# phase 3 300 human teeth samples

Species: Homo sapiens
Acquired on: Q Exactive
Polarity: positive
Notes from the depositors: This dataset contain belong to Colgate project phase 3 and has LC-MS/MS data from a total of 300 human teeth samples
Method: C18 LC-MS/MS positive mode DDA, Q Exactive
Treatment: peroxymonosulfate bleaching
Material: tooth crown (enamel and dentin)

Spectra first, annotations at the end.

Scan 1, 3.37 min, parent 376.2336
(95.086,15.1) (C7H11+)
(97.065,84.0) (C6H9O+)
(99.044,100.0) (C5H7O2+)
(101.060,38.1) (C5H9O2+)
(109.065,14.7) (C7H9O+)
(111.081,11.9) (C7H11O+)
(115.076,36.5) (C6H11O2+)
(121.101,14.5) (C9H13+)
(123.081,46.2) (C8H11O+)
(137.096,15.0) (C9H13O+)
(153.091,12.3) (C9H13O2+)
(157.086,17.9) (C8H13O3+)
(169.086,15.1) (C9H13O3+)
(199.097,16.5) (C10H15O4+)
Scan 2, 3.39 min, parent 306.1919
(59.050,8.6) (C3H7O+)
(69.070,9.9) (C5H9+)
(70.066,9.7)
(71.049,12.4) (C4H7O+)
(72.081,9.2)
(95.085,8.7) (C7H11+)
(97.065,54.1) (C6H9O+)
(99.044,8.7) (C5H7O2+)
(101.060,13.0) (C5H9O2+)
(111.081,17.1) (C7H11O+)
(113.060,100.0) (C6H9O2+)
(120.081,9.9)
(123.081,14.0) (C8H11O+)
(197.240,7.7)
Scan 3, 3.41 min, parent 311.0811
(92.050,18.4) (C6H6N+)
(108.044,29.8) (C6H6NO+)
(155.069,5.3)
(156.012,100.0) (C6H6NO2S+)
(156.077,95.4) (C6H10N3O2+)
(218.023,19.0) (C6H8N3O4S+)
(245.104,32.7) (C12H13N4O2+)
(311.081,64.4) (C12H15N4O4S+ (precursor))
Scan 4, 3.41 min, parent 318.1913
(59.050,10.1) (C3H7O+)
(95.086,18.5) (C7H11+)
(97.065,93.0) (C6H9O+)
(99.044,100.0) (C5H7O2+)
(101.060,48.8) (C5H9O2+)
(109.065,9.9) (C7H9O+)
(109.102,11.9) (C8H13+)
(113.060,8.8) (C6H9O2+)
(113.096,8.9) (C7H13O+)
(115.076,52.8) (C6H11O2+)
(123.081,20.8) (C8H11O+)
(125.060,11.6) (C7H9O2+)
(137.097,10.9) (C9H13O+)
(157.086,16.2) (C8H13O3+)
Scan 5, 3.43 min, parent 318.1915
(70.065,21.4)
(95.086,19.1) (C7H11+)
(97.065,74.2) (C6H9O+)
(98.068,27.3)
(99.044,44.5) (C5H7O2+)
(99.081,100.0) (C6H11O+)
(100.047,13.6)
(101.060,44.2) (C5H9O2+)
(113.060,38.2) (C6H9O2+)
(115.076,32.4) (C6H11O2+)
(121.102,18.8) (C9H13+)
(123.081,27.8) (C8H11O+)
(125.060,14.8) (C7H9O2+)
(127.076,17.0) (C7H11O2+)
Scan 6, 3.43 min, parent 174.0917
(96.044,3.2) (C5H6NO+)
(97.065,2.4) (C6H9O+)
(129.070,2.3) (C10H9+)
(131.050,5.2) (C9H7O+)
(131.086,3.0) (C10H11+)
(147.055,2.2)
(156.081,4.3) (C11H10N+)
(174.092,100.0) (C11H12NO+ (precursor))
Scan 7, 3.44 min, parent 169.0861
(79.054,6.0) (C6H7+)
(81.070,34.2) (C6H9+)
(93.070,5.3) (C7H9+)
(95.086,4.7) (C7H11+)
(109.065,100.0) (C7H9O+)
(109.101,7.8)
(111.044,30.2) (C6H7O2+)
(123.081,40.6) (C8H11O+)
(123.117,4.9)
(127.076,17.6) (C7H11O2+)
(146.030,3.8)
(151.076,8.7) (C9H11O2+)
(151.112,3.6)
(169.086,20.1) (C9H13O3+ (precursor))
Scan 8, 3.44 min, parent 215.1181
(55.055,4.9) (C4H7+)
(57.034,6.7) (C3H5O+)
(85.076,18.8) (C4H9N2+)
(95.086,4.7) (C7H11+)
(97.065,24.4) (C6H9O+)
(99.044,11.2)
(105.070,8.0) (C8H9+)
(109.076,4.8) (C6H9N2+)
(111.056,4.6) (C5H7N2O+)
(123.081,70.2) (C8H11O+)
(131.050,19.5) (C9H7O+)
(137.071,56.7) (C7H9N2O+)
(144.081,5.7) (C10H10N+)
(215.118,100.0) (C13H15N2O+ (precursor))
Scan 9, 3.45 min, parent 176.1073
(72.045,2.2) (C3H6NO+)
(79.957,1.7)
(91.054,3.9) (C7H7+)
(103.054,3.5) (C8H7+)
(105.070,4.7) (C8H9+)
(119.086,4.1) (C9H11+)
(131.050,53.1) (C9H7O+)
(131.086,3.4) (C10H11+)
(132.053,8.0)
(134.097,2.4) (C9H12N+)
(135.081,1.8)
(148.075,1.8)
(159.118,2.4)
(176.107,100.0) (C11H14NO+ (precursor))
Scan 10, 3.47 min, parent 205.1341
(91.054,4.5) (C7H7+)
(109.065,17.0) (C7H9O+)
(110.068,2.7)
(123.081,3.4) (C8H11O+)
(127.076,2.8)
(138.092,9.0) (C8H12NO+)
(146.097,3.8) (C10H12N+)
(160.112,5.8) (C11H14N+)
(163.087,3.9) (C9H11N2O+)
(169.086,13.0)
(177.139,6.2) (C11H17N2+)
(186.092,4.0)
(188.108,4.0) (C12H14NO+)
(205.134,100.0) (C12H17N2O+ (precursor))
Scan 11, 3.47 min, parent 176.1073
(103.054,2.4) (C8H7+)
(117.070,5.1) (C9H9+)
(131.050,25.5) (C9H7O+)
(131.086,2.2) (C10H11+)
(135.165,1.8)
(144.869,1.6)
(145.065,4.1) (C10H9O+)
(158.097,1.9) (C11H12N+)
(168.131,1.9)
(172.101,2.0)
(176.107,100.0) (C11H14NO+ (precursor))
Scan 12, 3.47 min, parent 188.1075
(82.906,3.2)
(91.054,33.1) (C7H7+)
(92.058,3.2)
(96.044,5.6) (C5H6NO+)
(105.070,6.4) (C8H9+)
(110.060,12.6) (C6H8NO+)
(111.080,11.4) (C7H11O+)
(125.096,8.4)
(143.085,4.7) (C11H11+)
(147.056,3.8)
(148.063,4.0)
(153.092,7.3)
(160.112,8.0) (C11H14N+)
(188.107,100.0) (C12H14NO+ (precursor))
Scan 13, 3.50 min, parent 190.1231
(59.069,0.8)
(65.970,0.8)
(72.081,11.0) (C4H10N+)
(76.991,0.9)
(91.054,4.0) (C7H7+)
(120.081,1.8) (C8H10N+)
(130.066,1.0) (C9H8N+)
(131.050,6.2) (C9H7O+)
(131.085,2.3) (C10H11+)
(145.102,1.9) (C11H13+)
(146.096,1.2)
(148.062,1.4)
(149.954,1.2)
(190.123,100.0) (C12H16NO+ (precursor))
Scan 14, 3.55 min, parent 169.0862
(79.054,5.5) (C6H7+)
(81.070,37.1) (C6H9+)
(95.086,5.4) (C7H11+)
(109.065,100.0) (C7H9O+)
(109.101,5.0)
(111.044,28.8) (C6H7O2+)
(123.081,44.2) (C8H11O+)
(123.117,5.3)
(127.076,15.5) (C7H11O2+)
(128.019,5.0)
(141.091,4.9) (C8H13O2+)
(146.031,5.3)
(151.075,5.9) (C9H11O2+)
(169.087,19.8) (C9H13O3+ (precursor))
Scan 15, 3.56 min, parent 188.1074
(91.054,11.0) (C7H7+)
(105.070,6.4) (C8H9+)
(109.065,2.0) (C7H9O+)
(110.060,14.4) (C6H8NO+)
(111.081,3.9) (C7H11O+)
(125.097,4.2)
(143.086,4.5) (C11H11+)
(144.081,2.0) (C10H10N+)
(145.102,3.2) (C11H13+)
(153.091,4.4)
(160.112,9.1) (C11H14N+)
(170.097,2.6) (C12H12N+)
(171.081,3.6) (C12H11O+)
(188.107,100.0) (C12H14NO+ (precursor))
Scan 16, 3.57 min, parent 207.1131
(84.960,4.9)
(94.029,2.3) (C5H4NO+)
(114.092,49.6) (C6H12NO+)
(115.095,1.5)
(125.987,1.8)
(140.108,5.6) (C8H14NO+)
(148.112,1.6)
(175.087,2.1) (C10H11N2O+)
(178.110,1.7)
(190.123,1.7)
(190.160,2.2)
(207.113,100.0) (C11H15N2O2+ (precursor))
Scan 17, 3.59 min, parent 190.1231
(58.066,2.1) (C3H8N+)
(81.070,2.0) (C6H9+)
(91.054,4.9) (C7H7+)
(105.070,19.4) (C8H9+)
(112.076,2.2) (C6H10NO+)
(122.097,2.4) (C8H12N+)
(131.086,4.6) (C10H11+)
(146.096,2.2) (C10H12N+)
(147.055,3.6)
(148.076,5.7) (C9H10NO+)
(162.092,3.1) (C10H12NO+)
(163.123,2.1)
(174.092,5.2) (C11H12NO+)
(190.123,100.0) (C12H16NO+ (precursor))
Scan 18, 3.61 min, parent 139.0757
(70.920,1.1)
(77.959,1.1)
(80.050,1.0)
(93.070,3.8) (C7H9+)
(95.086,2.7) (C7H11+)
(97.065,15.5) (C6H9O+)
(111.080,2.9) (C7H11O+)
(111.969,2.9)
(113.964,1.3)
(121.040,1.4)
(121.102,11.5)
(139.076,100.0) (C8H11O2+ (precursor))
Scan 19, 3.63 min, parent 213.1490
(55.055,5.2) (C4H7+)
(57.034,6.8) (C3H5O+)
(69.070,7.7) (C5H9+)
(79.054,4.9) (C6H7+)
(81.070,4.9) (C6H9+)
(95.086,14.6) (C7H11+)
(97.065,51.0) (C6H9O+)
(99.044,14.1) (C5H7O2+)
(109.101,6.3) (C8H13+)
(117.070,6.3) (C9H9+)
(121.102,12.0) (C9H13+)
(123.081,100.0) (C8H11O+)
(137.097,7.2) (C9H13O+)
(172.112,4.5)
Scan 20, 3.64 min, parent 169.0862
(69.034,5.1) (C4H5O+)
(79.055,7.9) (C6H7+)
(81.070,35.5) (C6H9+)
(95.086,4.0) (C7H11+)
(109.065,100.0) (C7H9O+)
(109.101,9.4)
(111.044,24.3) (C6H7O2+)
(123.081,36.9) (C8H11O+)
(123.117,6.3)
(127.076,19.3) (C7H11O2+)
(128.020,6.4)
(146.030,5.7)
(151.075,10.3) (C9H11O2+)
(169.087,21.9) (C9H13O3+ (precursor))

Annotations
1 (376.2336): The ion is C18H34NO7+. (p = 0.98)
2 (306.1919): Likely formula C14H24O6 ([M+NH4]+, ion C14H28NO6+).
3 (311.0811): Putatively Sulfadimethoxine (C12H14N4O4S, [M+H]+): COc1cc(NS(=O)(=O)c2ccc(N)cc2)nc(OC)n1 The spectrum does not separate it from Sulfadoxine (COc1ncnc(NS(=O)(=O)c2ccc(N)cc2)c1OC).
4 (318.1913): The ion is C15H28NO6+. (p = 0.98)
5 (318.1915): The ion is C15H28NO6+.
6 (174.0917): Likely formula C11H11NO ([M+H]+, ion C11H12NO+). (p = 0.77).
Ranked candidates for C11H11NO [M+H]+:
  1,3,3a,5a-tetrahydroindeno[1,7a-b]pyrrol-2-one, O=C1CC23C=CC=CC2C=CC3N1, p=0.39
  4-phenyl-2-azabicyclo[2.1.1]hexan-3-one, O=C1NC2CC1(c1ccccc1)C2, p=0.04
  not listed, p=0.57
7 (169.0861): The ion is C9H13O3+.
8 (215.1181): The ion is C13H15N2O+.
9 (176.1073): The ion is C11H14NO+. (p = 1.00)
10 (205.1341): The ion is C12H17N2O+.
11 (176.1073): The ion is C11H14NO+.
12 (188.1075): The ion is C12H14NO+. (p = 0.95)
13 (190.1231): Likely formula C12H15NO ([M+H]+, ion C12H16NO+).
14 (169.0862): The ion is C9H13O3+.
15 (188.1074): The ion is C12H14NO+.
16 (207.1131): The ion is C11H15N2O2+.
Ranked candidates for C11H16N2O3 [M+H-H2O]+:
  COC1CC(CO)N(C(=O)c2ccc[nH]2)C1, p=0.21
  not listed, p=0.79
17 (190.1231): The ion is C12H16NO+. (p = 0.99)
18 (139.0757): The ion is C8H11O2+.
Ranked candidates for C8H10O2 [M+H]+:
  Anisyl alcohol, COc1ccc(CO)cc1, p=0.05
  [(E)-hex-2-en-4-ynyl] acetate, CC#CC=CCOC(C)=O, p=0.04
  3-Acetyl-2,5-dimethylfuran, CC(=O)c1cc(C)oc1C, p=0.03
  not listed, p=0.88
19 (213.1490): The ion is C12H21O3+.
20 (169.0862): The ion is C9H13O3+.
